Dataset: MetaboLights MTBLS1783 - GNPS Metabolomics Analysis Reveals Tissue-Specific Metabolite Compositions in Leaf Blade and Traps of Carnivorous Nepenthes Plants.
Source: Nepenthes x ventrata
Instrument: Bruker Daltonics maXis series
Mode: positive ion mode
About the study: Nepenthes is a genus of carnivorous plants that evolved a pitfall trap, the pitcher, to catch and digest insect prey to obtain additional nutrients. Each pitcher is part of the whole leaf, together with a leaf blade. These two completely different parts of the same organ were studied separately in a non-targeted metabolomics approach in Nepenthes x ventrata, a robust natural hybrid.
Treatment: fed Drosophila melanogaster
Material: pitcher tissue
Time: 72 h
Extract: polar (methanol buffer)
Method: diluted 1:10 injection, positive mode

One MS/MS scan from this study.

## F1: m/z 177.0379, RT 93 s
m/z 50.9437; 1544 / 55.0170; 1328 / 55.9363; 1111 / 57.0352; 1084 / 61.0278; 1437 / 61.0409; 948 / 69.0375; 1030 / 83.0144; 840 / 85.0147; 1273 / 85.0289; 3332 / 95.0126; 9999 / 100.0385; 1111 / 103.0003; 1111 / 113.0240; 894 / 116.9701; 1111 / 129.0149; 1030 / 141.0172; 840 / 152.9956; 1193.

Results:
F1 (177.0379): Likely formula C6H8O6 ([M+H]+, ion C6H9O6+).
Possible structures for C6H8O6 [M+H]+ (probability): 0.40 Ascorbic acid, O=C1OC(C(O)CO)C(O)=C1O; 0.04 3-dehydro-scyllo-inosose, O=C1C(O)C(=O)C(O)C(O)C1O; 0.56 not listed
